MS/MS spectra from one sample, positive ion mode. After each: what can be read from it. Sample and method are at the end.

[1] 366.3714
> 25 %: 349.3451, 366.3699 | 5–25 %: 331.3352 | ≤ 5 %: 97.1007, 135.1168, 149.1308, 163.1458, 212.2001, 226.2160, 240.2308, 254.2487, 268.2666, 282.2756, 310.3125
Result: Composition C24H48NO+; not identified further. Confidence 1.00. Retention 1602 s.
Annotated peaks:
97.1007 C7H13+
135.1168 C10H15+
212.2001 C13H26NO+ loss of C11H22
226.2160 C14H28NO+ loss of C10H20
240.2308 C15H30NO+ loss of C9H18
254.2487 C16H32NO+ loss of C8H16
310.3125 C20H40NO+ loss of C4H8
331.3352 C24H43+ loss of H2O + NH3
349.3451 C24H45O+ loss of NH3
366.3699 C24H48NO+ (precursor)

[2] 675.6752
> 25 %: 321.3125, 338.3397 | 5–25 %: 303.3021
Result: Composition C44H87N2O2+; not identified further. Class: Fatty Acyls. Confidence 0.98. Retention 1548 s.
Annotated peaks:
321.3125 C22H41O+
338.3397 C22H44NO+

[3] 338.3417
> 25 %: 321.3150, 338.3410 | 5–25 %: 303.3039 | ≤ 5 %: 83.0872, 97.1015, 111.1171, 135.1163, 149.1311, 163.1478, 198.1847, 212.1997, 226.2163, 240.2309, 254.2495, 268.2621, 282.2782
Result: FA 22:1 amide, C22H43NO, [M+H]+ (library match). Retention 1543 s.
Annotated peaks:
97.1015 C7H13+
111.1171 C8H15+
135.1163 C10H15+
163.1478 C12H19+ loss of C10H25NO
198.1847 C12H24NO+ loss of C10H20
212.1997 C13H26NO+ loss of C9H18
226.2163 C14H28NO+ loss of C8H16
240.2309 C15H30NO+ loss of C7H14
254.2495 C16H32NO+ loss of C6H12
268.2621 C17H34NO+ loss of C5H10
282.2782 C18H36NO+ loss of C4H8
303.3039 C22H39+ loss of H2O + NH3
321.3150 C22H41O+ loss of NH3
338.3410 C22H44NO+ (precursor)

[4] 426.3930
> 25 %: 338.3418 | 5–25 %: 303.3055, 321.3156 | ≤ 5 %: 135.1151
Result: Composition C26H52NO3+; not identified further. Confidence 0.93. Retention 1545 s.
Annotated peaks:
321.3156 C22H41O+ loss of C4H11NO2
338.3418 C22H44NO+ loss of C4H8O2

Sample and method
Instrument: TripleTOF 5600
Study design: Aspergillus sydowii was grown at optimal (1 M) and saturated (5.13 M) NaCl to study the metabolome under hypersaline stress. Culture supernatants were compared with their matching salt media controls without the fungus.
This injection: method: TripleTOF 5600+ positive, Phenyl-Hexyl nanoLC; run type: pooled QC
Title: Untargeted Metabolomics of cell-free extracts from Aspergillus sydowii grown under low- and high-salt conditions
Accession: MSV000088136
